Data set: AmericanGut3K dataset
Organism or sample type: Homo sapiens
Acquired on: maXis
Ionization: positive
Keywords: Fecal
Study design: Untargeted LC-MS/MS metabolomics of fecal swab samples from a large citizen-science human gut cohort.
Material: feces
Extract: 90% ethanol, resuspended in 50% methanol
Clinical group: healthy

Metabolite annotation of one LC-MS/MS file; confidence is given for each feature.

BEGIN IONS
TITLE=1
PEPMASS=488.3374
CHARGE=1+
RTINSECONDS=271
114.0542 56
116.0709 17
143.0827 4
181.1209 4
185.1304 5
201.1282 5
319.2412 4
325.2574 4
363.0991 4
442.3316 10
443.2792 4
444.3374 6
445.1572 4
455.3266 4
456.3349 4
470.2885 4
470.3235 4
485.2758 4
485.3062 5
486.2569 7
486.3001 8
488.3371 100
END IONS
Ion formula C29H46NO5+; adduct and structure open. (p = 0.97).
Peak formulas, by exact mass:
- 488.3371 precursor
- 443.2792 C27H39O5+ (loss of C2H7N)
- 442.3316 C28H44NO3+ (loss of CH2O2)
- 116.0709 C5H10NO2+
- 114.0542 C5H8NO2+

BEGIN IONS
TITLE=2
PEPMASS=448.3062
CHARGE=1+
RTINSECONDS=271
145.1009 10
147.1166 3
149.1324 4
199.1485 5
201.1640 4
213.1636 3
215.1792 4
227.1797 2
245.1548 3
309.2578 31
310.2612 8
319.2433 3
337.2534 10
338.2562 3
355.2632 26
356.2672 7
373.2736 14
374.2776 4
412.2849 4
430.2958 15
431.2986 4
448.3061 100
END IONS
Likely formula C26H41NO5 ([M+H]+, ion C26H42NO5+). (p = 0.97).
Peak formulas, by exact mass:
- 448.3061 precursor
- 430.2958 C26H40NO4+ (loss of H2O)
- 412.2849 C26H38NO3+ (loss of 2 H2O)
- 373.2736 C24H37O3+ (loss of C2H5NO2)
- 355.2632 C24H35O2+ (loss of C2H7NO3)
- 309.2578 C23H33+
- 227.1797 C17H23+
- 215.1792 C16H23+
- 213.1636 C16H21+
- 201.1640 C15H21+
- 199.1485 C15H19+
- 149.1324 C11H17+
- 147.1166 C11H15+
- 145.1009 C11H13+
Candidates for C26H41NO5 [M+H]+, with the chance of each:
- CC(CCC(=O)NCC(=O)O)C1CCC2C3CCC4CC(O)CCC4(C)C3CC(=O)C12C (in silico) 15%
- 7-oxo-glycolithocholate, CC(CCC(=O)NCC(=O)O)C1CCC2C3C(=O)CC4CC(O)CCC4(C)C3CCC12C 3%
- not listed 82%

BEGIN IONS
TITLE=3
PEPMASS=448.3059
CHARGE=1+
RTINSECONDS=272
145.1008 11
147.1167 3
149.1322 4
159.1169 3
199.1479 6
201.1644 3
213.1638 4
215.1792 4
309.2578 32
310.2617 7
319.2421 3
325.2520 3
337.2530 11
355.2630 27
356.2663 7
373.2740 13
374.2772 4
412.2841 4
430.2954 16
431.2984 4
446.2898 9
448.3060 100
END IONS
Ion formula C26H42NO5+; adduct and structure open. (p = 1.00).
Peak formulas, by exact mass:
- 448.3060 precursor
- 430.2954 C26H40NO4+ (loss of H2O)
- 412.2841 C26H38NO3+ (loss of 2 H2O)
- 373.2740 C24H37O3+ (loss of C2H5NO2)
- 355.2630 C24H35O2+ (loss of C2H7NO3)
- 337.2530 C24H33O+
- 325.2520 C23H33O+
- 319.2421 C24H31+
- 309.2578 C23H33+
- 215.1792 C16H23+
- 213.1638 C16H21+
- 199.1479 C15H19+
- 159.1169 C12H15+
- 149.1322 C11H17+
- 147.1167 C11H15+
- 145.1008 C11H13+

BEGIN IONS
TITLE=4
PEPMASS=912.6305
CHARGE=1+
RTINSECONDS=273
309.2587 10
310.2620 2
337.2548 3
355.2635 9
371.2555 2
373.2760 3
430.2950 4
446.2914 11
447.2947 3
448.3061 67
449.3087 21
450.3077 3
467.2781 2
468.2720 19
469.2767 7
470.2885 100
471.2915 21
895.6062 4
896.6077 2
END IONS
Likely formula C26H41NO5 ([2M+NH4]+, ion C52H86N3O10+). Another ion of the same compound would help confirm this. (p = 0.90).
Peak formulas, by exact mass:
- 470.2885 C28H40NO5+
- 468.2720 C28H38NO5+
- 448.3061 C26H42NO5+
- 446.2914 C29H38N2O2+•
- 355.2635 C24H35O2+

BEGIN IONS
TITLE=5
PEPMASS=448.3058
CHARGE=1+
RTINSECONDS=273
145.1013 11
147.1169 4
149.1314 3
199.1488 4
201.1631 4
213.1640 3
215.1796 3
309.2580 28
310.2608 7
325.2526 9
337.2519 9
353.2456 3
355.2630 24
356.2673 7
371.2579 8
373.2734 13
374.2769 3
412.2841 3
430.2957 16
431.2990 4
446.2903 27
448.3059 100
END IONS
Ion formula C26H42NO5+; adduct and structure open. Class: Steroids and steroid derivatives. (p = 0.99).
Peak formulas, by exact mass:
- 448.3059 precursor
- 430.2957 C26H40NO4+ (loss of H2O)
- 412.2841 C26H38NO3+ (loss of 2 H2O)
- 373.2734 C24H37O3+ (loss of C2H5NO2)
- 371.2579 C24H35O3+ (loss of C2H7NO2)
- 355.2630 C24H35O2+ (loss of C2H7NO3)
- 353.2456 C24H33O2+ (loss of C2H9NO3)
- 337.2519 C24H33O+
- 325.2526 C23H33O+
- 309.2580 C23H33+
- 215.1796 C16H23+
- 213.1640 C16H21+
- 201.1631 C15H21+
- 149.1314 C11H17+
- 147.1169 C11H15+
- 145.1013 C11H13+

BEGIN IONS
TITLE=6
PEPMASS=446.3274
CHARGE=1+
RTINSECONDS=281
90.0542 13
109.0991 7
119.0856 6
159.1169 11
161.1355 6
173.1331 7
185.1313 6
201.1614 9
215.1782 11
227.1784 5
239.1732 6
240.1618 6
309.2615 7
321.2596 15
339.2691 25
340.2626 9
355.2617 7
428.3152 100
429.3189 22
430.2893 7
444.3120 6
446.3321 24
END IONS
Ion formula C27H44NO4+; adduct and structure open. Class: Steroids and steroid derivatives. (p = 0.99).
Peak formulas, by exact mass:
- 428.3152 C27H42NO3+ (loss of H2O)
- 355.2617 C24H35O2+ (loss of C3H9NO2)
- 340.2626 C23H34NO+
- 227.1784 C17H23+
- 215.1782 C16H23+
- 185.1313 C14H17+
- 173.1331 C13H17+
- 159.1169 C12H15+
- 119.0856 C9H11+
- 90.0542 C3H8NO2+

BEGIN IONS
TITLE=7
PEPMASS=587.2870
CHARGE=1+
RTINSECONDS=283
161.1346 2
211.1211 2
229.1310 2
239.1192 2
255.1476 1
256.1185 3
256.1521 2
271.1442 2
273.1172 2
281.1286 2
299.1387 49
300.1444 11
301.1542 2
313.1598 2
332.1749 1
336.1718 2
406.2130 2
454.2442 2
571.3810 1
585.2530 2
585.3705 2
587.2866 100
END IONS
Ion formula C33H39N4O6+; adduct and structure open. Class: Tetrapyrroles and derivatives. (p = 0.94).
Peak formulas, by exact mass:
- 587.2866 precursor
- 301.1542 C17H21N2O3+
- 299.1387 C17H19N2O3+
- 271.1442 C16H19N2O2+
Candidates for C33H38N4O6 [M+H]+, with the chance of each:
- CC=C1C(=Cc2[nH]c(C=c3[nH]c(=CC4=NC(=O)C(CC)=C4C)c(C)c3CCC(=O)O)c(CCC(=O)O)c2C)N=C(O)C1C 15%
- C=Cc1c(CC2=NC(=O)C(CCC(=O)O)=C2C)[nH]c(Cc2[nH]c(CC3=NC(=O)C(CCC(=O)O)=C3C)c(C)c2CC)c1C 4%
- C=CC1=C(C)C(Cc2[nH]c(Cc3[nH]c(C=C4NC(=O)C(C)C4C=C)c(C)c3CCC(=O)O)c(CCC(=O)O)c2C)=NC1=O 3%
- not listed 78%

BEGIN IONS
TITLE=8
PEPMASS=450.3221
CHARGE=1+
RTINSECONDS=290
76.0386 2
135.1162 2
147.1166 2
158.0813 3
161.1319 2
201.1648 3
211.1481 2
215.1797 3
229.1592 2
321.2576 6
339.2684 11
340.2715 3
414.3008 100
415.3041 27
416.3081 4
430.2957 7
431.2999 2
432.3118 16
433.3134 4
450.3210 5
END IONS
Level 2: Glycoursodeoxycholic acid | C26H43NO5 | [M+H]+ | C1(O)CCC2(C)C(C1)CC(O)C1C2CCC2(C)C(C(C)CCC(=O)NCC(=O)O)CCC12 The isomer Glycohyodeoxycholic acid (CC(CCC(=O)NCC(=O)O)C1CCC2C3CC(O)C4CC(O)CCC4(C)C3CCC12C) fits about as well.
Peak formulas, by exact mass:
- 450.3210 precursor
- 414.3008 C26H40NO3+ (loss of 2 H2O)
- 339.2684 C24H35O+
- 321.2576 C24H33+
- 229.1592 C16H21O+
- 215.1797 C16H23+
- 211.1481 C16H19+
- 161.1319 C12H17+
- 158.0813 C7H12NO3+
- 147.1166 C11H15+
- 135.1162 C10H15+

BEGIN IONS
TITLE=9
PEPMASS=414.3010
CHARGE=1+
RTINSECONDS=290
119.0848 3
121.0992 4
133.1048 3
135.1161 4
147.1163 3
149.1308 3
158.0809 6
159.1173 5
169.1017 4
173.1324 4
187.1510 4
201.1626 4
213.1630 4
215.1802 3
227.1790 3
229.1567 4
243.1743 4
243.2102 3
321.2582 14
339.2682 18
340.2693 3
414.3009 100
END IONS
Ion formula C26H40NO3+; adduct and structure open. Class: Steroids and steroid derivatives. Possibly formed in the source. (p = 1.00).
Peak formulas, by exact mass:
- 414.3009 precursor
- 339.2682 C24H35O+ (loss of C2H5NO2)
- 243.2102 C18H27+
- 243.1743 C17H23O+
- 227.1790 C17H23+
- 213.1630 C16H21+
- 201.1626 C15H21+
- 173.1324 C13H17+
- 169.1017 C13H13+
- 159.1173 C12H15+
- 158.0809 C7H12NO3+
- 147.1163 C11H15+
- 135.1161 C10H15+
- 119.0848 C9H11+

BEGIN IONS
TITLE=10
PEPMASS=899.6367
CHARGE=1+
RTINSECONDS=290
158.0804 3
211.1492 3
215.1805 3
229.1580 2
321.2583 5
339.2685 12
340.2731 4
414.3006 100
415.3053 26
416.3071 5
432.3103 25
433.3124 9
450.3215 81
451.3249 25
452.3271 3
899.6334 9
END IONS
Ion formula C52H87N2O10+; adduct and structure open. (p = 1.00).
Peak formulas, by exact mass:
- 899.6334 precursor
- 450.3215 C26H44NO5+
- 432.3103 C26H42NO4+
- 414.3006 C26H40NO3+
- 339.2685 C24H35O+

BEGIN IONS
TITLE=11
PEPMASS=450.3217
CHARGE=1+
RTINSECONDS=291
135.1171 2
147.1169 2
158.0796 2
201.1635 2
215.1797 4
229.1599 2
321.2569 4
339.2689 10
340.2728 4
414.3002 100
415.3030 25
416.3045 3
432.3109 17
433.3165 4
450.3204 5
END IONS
Glycoursodeoxycholic acid, C26H43NO5, [M+H]+, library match (level 2). SMILES CC(CCC(=O)NCC(=O)O)C1CCC2C3C(O)CC4CC(O)CCC4(C)C3CCC12C Ambiguous: Glycohyodeoxycholic acid (CC(CCC(=O)NCC(=O)O)C1CCC2C3CC(O)C4CC(O)CCC4(C)C3CCC12C) fits too.
Peak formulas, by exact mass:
- 450.3204 precursor
- 432.3109 C26H42NO4+ (loss of H2O)
- 414.3002 C26H40NO3+ (loss of 2 H2O)
- 321.2569 C24H33+
- 215.1797 C16H23+
- 201.1635 C15H21+
- 147.1169 C11H15+
- 135.1171 C10H15+

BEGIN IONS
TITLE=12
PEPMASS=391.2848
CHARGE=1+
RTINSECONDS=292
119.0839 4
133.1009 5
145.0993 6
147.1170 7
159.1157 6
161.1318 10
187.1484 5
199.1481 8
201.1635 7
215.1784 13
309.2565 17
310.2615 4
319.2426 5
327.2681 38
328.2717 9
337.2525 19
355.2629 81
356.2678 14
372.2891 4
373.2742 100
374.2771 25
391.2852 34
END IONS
Formula C24H38O4, ion [M+H]+. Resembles 12-Ketolithocholic acid (CC12CCC(O)CC1CCC1C2CC(=O)C2(C)C(C(C)CCC(=O)O)CCC12) but not peak for peak; possibly an isomer.
Peak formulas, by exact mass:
- 391.2852 precursor
- 373.2742 C24H37O3+ (loss of H2O)
- 355.2629 C24H35O2+ (loss of 2 H2O)
- 337.2525 C24H33O+ (loss of 3 H2O)
- 327.2681 C23H35O+ (loss of CH2O2 + H2O)
- 309.2565 C23H33+ (loss of CH6O4)
- 215.1784 C16H23+
- 201.1635 C15H21+
- 199.1481 C15H19+
- 187.1484 C14H19+
- 161.1318 C12H17+
- 159.1157 C12H15+
- 147.1170 C11H15+
- 133.1009 C10H13+

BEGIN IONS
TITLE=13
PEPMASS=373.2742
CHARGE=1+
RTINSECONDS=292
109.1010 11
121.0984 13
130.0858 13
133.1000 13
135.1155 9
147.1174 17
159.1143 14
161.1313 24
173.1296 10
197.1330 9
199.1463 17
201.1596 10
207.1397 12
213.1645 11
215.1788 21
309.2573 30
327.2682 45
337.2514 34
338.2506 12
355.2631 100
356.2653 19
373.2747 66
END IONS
Ion formula C24H37O3+; adduct and structure open. (p = 1.00).
Peak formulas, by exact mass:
- 373.2747 precursor
- 355.2631 C24H35O2+ (loss of H2O)
- 337.2514 C24H33O+ (loss of 2 H2O)
- 327.2682 C23H35O+ (loss of CH2O2)
- 309.2573 C23H33+ (loss of CH2O2 + H2O)
- 215.1788 C16H23+
- 197.1330 C15H17+
- 161.1313 C12H17+
- 147.1174 C11H15+
- 133.1000 C10H13+
- 109.1010 C8H13+

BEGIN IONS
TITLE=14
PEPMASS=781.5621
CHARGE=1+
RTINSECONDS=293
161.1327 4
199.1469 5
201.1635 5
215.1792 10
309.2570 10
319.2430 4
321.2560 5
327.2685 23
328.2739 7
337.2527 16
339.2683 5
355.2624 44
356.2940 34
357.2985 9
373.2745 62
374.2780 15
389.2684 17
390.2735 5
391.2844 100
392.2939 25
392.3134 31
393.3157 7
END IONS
Ion formula C48H77O8+; adduct and structure open. (p = 0.97).
Peak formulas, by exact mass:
- 391.2844 C24H39O4+
- 389.2684 C24H37O4+
- 355.2624 C24H35O2+
- 339.2683 C24H35O+
- 337.2527 C24H33O+
- 327.2685 C23H35O+
- 321.2560 C24H33+
- 309.2570 C23H33+
- 215.1792 C16H23+
- 201.1635 C15H21+
- 199.1469 C15H19+

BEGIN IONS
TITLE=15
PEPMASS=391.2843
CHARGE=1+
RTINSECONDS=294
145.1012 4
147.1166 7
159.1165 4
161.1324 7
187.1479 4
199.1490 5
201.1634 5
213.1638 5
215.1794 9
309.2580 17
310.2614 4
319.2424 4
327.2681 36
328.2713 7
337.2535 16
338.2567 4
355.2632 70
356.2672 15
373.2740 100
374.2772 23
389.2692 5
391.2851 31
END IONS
Ion formula C24H39O4+; adduct and structure open. (p = 1.00).
Peak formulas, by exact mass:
- 391.2851 precursor
- 373.2740 C24H37O3+ (loss of H2O)
- 355.2632 C24H35O2+ (loss of 2 H2O)
- 327.2681 C23H35O+ (loss of CH2O2 + H2O)
- 309.2580 C23H33+ (loss of CH6O4)
- 215.1794 C16H23+
- 213.1638 C16H21+
- 201.1634 C15H21+
- 161.1324 C12H17+
- 159.1165 C12H15+
- 147.1166 C11H15+

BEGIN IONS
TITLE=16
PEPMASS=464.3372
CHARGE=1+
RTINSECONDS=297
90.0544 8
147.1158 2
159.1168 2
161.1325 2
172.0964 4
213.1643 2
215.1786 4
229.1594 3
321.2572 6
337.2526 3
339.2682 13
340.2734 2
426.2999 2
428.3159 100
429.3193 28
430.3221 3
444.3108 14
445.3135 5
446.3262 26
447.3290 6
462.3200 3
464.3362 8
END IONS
Ion formula C27H46NO5+; adduct and structure open. (p = 1.00).
Peak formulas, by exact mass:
- 464.3362 precursor
- 446.3262 C27H44NO4+ (loss of H2O)
- 428.3159 C27H42NO3+ (loss of 2 H2O)
- 339.2682 C24H35O+
- 321.2572 C24H33+
- 90.0544 C3H8NO2+

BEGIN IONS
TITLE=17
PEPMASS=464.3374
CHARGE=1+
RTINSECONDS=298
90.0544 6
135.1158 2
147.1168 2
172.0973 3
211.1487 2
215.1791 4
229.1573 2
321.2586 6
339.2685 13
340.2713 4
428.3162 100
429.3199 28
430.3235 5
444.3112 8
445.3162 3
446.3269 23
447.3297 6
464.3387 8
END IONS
Ion formula C27H46NO5+; adduct and structure open. (p = 1.00).
Peak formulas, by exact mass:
- 464.3387 precursor
- 446.3269 C27H44NO4+ (loss of H2O)
- 428.3162 C27H42NO3+ (loss of 2 H2O)
- 339.2685 C24H35O+
- 90.0544 C3H8NO2+

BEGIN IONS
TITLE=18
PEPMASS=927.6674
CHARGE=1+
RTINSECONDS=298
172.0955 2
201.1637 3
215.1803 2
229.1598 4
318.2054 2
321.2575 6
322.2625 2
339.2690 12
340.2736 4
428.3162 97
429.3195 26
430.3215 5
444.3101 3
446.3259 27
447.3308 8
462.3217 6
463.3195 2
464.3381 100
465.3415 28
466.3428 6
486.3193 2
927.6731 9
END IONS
Ion formula C54H91N2O10+; adduct and structure open. Class: Steroids and steroid derivatives. (p = 0.99).
Peak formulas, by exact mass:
- 927.6731 precursor
- 464.3381 C30H44N2O2+•
- 462.3217 C27H44NO5+
- 446.3259 C27H44NO4+
- 428.3162 C27H42NO3+
- 321.2575 C24H33+

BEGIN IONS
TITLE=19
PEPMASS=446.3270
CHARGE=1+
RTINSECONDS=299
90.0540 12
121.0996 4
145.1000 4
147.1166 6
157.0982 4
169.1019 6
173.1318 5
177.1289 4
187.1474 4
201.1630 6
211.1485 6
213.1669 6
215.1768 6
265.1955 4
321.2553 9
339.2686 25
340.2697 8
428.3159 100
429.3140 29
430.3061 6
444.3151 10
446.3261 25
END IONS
Ion formula C27H44NO4+; adduct and structure open. Class: Steroids and steroid derivatives. (p = 1.00).
Peak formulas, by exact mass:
- 446.3261 precursor
- 428.3159 C27H42NO3+ (loss of H2O)
- 339.2686 C24H35O+
- 211.1485 C16H19+
- 201.1630 C15H21+
- 187.1474 C14H19+
- 173.1318 C13H17+
- 147.1166 C11H15+
- 90.0540 C3H8NO2+

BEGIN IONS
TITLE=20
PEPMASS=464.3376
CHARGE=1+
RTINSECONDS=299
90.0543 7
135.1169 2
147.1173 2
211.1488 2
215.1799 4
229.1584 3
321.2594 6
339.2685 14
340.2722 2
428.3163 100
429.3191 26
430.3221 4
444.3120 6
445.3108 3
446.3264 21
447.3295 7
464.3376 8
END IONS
Likely formula C27H45NO5 ([M+H]+, ion C27H46NO5+). Class: Steroids and steroid derivatives. (p = 0.97).
Peak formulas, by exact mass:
- 464.3376 precursor
- 446.3264 C27H44NO4+ (loss of H2O)
- 428.3163 C27H42NO3+ (loss of 2 H2O)
- 339.2685 C24H35O+
- 90.0543 C3H8NO2+

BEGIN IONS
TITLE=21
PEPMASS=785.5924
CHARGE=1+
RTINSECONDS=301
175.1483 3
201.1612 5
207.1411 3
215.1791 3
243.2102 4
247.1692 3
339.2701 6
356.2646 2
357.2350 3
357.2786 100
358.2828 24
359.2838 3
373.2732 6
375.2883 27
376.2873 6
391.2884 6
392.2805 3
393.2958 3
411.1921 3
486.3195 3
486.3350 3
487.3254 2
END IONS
Ion formula C48H81O8+; adduct and structure open. Class: Steroids and steroid derivatives. (p = 1.00).
Peak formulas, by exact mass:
- 375.2883 C24H39O3+
- 373.2732 C24H37O3+
- 357.2786 C24H37O2+
Candidates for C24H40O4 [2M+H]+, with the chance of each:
- ChenoDeoxyCholic acid, CC(CCC(=O)O)C1CCC2C3C(O)CC4CC(O)CCC4(C)C3CCC12C 30%
- Hyodeoxycholic acid, CC(CCC(=O)O)C1CCC2C3CC(O)C4CC(O)CCC4(C)C3CCC12C 6%
- not listed 64%

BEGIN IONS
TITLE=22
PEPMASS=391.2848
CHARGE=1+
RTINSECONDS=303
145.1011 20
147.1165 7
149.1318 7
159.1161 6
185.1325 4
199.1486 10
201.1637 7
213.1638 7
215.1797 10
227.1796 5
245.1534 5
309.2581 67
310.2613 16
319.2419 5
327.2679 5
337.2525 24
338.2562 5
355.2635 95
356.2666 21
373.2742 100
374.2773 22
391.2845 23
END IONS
[M+H]+ of 12-Ketolithocholic acid (C24H38O4); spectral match. C1CC(C(C)CCC(=O)O)C2(C)C(=O)CC3C(CCC4CC(O)CCC43C)C12.
Peak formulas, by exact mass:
- 391.2845 precursor
- 373.2742 C24H37O3+ (loss of H2O)
- 355.2635 C24H35O2+ (loss of 2 H2O)
- 337.2525 C24H33O+ (loss of 3 H2O)
- 327.2679 C23H35O+ (loss of CH2O2 + H2O)
- 319.2419 C24H31+ (loss of H8O4)
- 309.2581 C23H33+ (loss of CH6O4)
- 245.1534 C16H21O2+
- 227.1796 C17H23+
- 215.1797 C16H23+
- 213.1638 C16H21+
- 201.1637 C15H21+
- 199.1486 C15H19+
- 149.1318 C11H17+
- 145.1011 C11H13+

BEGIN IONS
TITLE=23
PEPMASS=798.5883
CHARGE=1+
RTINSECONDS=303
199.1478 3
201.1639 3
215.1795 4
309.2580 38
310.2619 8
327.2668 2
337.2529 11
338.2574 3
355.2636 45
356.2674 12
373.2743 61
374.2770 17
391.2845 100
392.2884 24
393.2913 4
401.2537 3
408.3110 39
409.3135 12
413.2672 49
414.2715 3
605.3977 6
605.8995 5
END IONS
Ion formula C48H80NO8+; adduct and structure open. Another ion of the same compound would help confirm this. (p = 0.91).
Peak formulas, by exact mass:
- 413.2672 C26H37O4+
- 408.3110 C24H42NO4+
- 391.2845 C24H39O4+
- 355.2636 C24H35O2+
- 337.2529 C24H33O+
- 309.2580 C23H33+
- 215.1795 C16H23+

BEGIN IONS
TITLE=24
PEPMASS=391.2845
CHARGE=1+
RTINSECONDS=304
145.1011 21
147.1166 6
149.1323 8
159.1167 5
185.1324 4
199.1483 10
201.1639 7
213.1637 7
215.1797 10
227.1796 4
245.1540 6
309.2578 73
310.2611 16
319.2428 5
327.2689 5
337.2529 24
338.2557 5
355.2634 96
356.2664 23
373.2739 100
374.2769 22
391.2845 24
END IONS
12-Ketolithocholic acid, C24H38O4, [M+H]+, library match (level 2). SMILES CC(CCC(=O)O)C1CCC2C3CCC4CC(O)CCC4(C)C3CC(=O)C12C Co-elutes with 23, which gives this ion as a fragment: possibly formed in the source.
Peak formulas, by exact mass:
- 391.2845 precursor
- 373.2739 C24H37O3+ (loss of H2O)
- 355.2634 C24H35O2+ (loss of 2 H2O)
- 337.2529 C24H33O+ (loss of 3 H2O)
- 309.2578 C23H33+ (loss of CH6O4)
- 245.1540 C16H21O2+
- 227.1796 C17H23+
- 215.1797 C16H23+
- 213.1637 C16H21+
- 201.1639 C15H21+
- 199.1483 C15H19+
- 149.1323 C11H17+
- 145.1011 C11H13+

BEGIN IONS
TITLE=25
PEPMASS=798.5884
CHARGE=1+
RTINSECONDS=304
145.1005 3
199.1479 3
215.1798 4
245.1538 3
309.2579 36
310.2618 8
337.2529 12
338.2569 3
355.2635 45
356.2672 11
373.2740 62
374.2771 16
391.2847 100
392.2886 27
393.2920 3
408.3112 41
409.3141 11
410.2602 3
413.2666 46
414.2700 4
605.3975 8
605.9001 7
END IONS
Ion formula C48H80NO8+; adduct and structure open. Another ion of the same compound would help confirm this. (p = 0.94).
Peak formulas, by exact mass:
- 413.2666 C26H37O4+
- 408.3112 C24H42NO4+
- 391.2847 C24H39O4+
- 373.2740 C24H37O3+
- 355.2635 C24H35O2+
- 337.2529 C24H33O+
- 309.2579 C23H33+
